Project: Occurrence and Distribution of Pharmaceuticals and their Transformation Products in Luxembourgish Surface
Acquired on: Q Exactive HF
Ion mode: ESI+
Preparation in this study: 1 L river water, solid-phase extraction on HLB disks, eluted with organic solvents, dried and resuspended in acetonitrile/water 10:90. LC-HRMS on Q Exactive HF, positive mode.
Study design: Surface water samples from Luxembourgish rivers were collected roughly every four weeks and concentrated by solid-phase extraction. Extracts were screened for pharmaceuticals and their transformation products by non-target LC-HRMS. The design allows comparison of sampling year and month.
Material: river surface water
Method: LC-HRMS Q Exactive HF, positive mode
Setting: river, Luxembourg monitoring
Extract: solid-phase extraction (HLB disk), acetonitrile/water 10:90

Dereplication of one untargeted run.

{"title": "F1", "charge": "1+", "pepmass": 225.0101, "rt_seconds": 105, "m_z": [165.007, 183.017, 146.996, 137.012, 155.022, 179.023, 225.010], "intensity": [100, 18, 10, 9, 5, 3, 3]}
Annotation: Best ion formula, uncertain: C7H10KN2O2S+. Estimated probability 0.85.

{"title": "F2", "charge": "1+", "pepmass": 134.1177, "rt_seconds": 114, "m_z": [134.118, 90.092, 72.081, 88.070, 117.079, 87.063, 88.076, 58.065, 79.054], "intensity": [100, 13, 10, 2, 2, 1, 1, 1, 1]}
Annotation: The ion is C6H16NO2+. Class: Organonitrogen compounds. Estimated probability 1.00.
Possible structures (probability): bis(2-hydroxyethyl)-dimethylazanium, C[N+](C)(CCO)CCO as [M]+ (0.46); Ethyl diethanolamine, CCN(CCO)CCO as [M+H]+ (0.03); other (0.51)

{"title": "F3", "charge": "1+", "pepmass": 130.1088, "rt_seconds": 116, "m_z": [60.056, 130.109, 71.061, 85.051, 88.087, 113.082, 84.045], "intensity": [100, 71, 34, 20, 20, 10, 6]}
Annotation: Fragments: 113.082 C4H9N4+, 88.087 C3H10N3+, 71.061 C3H7N2+. Likely formula C4H11N5 ([M+H]+, ion C4H12N5+). Class: Organonitrogen compounds. Estimated probability 0.99.

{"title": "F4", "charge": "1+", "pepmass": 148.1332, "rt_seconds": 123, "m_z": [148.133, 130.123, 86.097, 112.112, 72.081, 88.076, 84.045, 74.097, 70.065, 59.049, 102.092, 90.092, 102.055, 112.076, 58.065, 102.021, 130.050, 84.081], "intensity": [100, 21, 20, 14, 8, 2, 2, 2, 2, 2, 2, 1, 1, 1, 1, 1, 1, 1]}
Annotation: Level 3: related to the [M+H]+ ion of a known compound, CC(O)CNCCCO, with +CH2 (+14.0157 Da). Likely C7H17NO2, observed as [M+H]+. Probably one more CH2 (methylated form or homolog); the site is not known. The scaffold is a hypothesis.

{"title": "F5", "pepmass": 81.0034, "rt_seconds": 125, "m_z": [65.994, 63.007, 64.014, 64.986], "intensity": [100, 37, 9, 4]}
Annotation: No annotation.

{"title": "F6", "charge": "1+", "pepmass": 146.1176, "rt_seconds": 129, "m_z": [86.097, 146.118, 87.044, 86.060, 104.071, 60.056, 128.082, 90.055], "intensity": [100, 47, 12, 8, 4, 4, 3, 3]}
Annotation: Assigned ions: 104.071 C4H10NO2+, 87.044 C4H7O2+, 86.097 C5H12N+, 86.060 C4H8NO+. The ion is C7H16NO2+. Class: Carboxylic acids and derivatives. Estimated probability 1.00.

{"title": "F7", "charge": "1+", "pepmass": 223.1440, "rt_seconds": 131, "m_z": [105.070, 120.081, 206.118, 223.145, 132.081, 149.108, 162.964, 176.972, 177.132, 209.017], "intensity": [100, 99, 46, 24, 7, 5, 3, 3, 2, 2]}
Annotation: Fragment formulas: 206.118 C12H16NO2+, 132.081 C9H10N+, 120.081 C8H10N+, 105.070 C8H9+. The ion is C12H19N2O2+. Estimated probability 0.99.

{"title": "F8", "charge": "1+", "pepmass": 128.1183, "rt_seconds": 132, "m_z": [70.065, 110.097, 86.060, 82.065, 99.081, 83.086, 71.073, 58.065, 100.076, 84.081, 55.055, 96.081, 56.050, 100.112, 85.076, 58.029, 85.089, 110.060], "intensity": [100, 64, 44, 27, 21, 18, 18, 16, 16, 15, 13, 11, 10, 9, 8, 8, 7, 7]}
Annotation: Main product ions: 82.065 C5H8N+, 70.065 C4H8N+. The ion is C6H14N3+. Estimated probability 0.99.

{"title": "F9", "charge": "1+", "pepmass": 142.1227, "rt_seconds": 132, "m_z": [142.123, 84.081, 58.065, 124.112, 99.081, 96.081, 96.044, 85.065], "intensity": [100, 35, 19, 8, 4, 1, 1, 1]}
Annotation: The ion is C8H16NO+. Estimated probability 1.00.

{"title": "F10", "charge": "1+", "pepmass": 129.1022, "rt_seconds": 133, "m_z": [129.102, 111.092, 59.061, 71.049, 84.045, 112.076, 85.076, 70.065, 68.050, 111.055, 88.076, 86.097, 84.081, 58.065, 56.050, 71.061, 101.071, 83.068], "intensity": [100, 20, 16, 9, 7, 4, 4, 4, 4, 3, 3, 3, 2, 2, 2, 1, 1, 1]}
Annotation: Likely formula C6H12N2O ([M+H]+, ion C6H13N2O+). Estimated probability 0.75.

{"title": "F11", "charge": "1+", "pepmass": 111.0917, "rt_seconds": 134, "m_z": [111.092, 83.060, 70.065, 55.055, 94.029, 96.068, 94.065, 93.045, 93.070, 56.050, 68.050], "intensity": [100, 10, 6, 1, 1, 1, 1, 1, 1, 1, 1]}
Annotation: Peaks explained: 94.065 C6H8N+, 83.060 C4H7N2+, 70.065 C4H8N+, 55.055 C4H7+. The ion is C6H11N2+. Class: Azoles. Estimated probability 1.00. May be an in-source fragment of F10.

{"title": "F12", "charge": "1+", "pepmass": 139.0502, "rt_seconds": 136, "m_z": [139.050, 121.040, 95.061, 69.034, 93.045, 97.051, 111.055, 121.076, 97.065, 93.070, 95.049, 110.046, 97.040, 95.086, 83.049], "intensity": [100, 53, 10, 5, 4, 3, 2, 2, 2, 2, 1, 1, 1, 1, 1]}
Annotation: Assigned ions: 121.040 C6H5N2O+, 95.061 C5H7N2+. Tentative: Urocanic acid (C6H6N2O2, [M+H]+), O=C(O)C=Cc1cnc[nH]1, or a close isomer. Belongs to Organoheterocyclic compounds / Azoles.
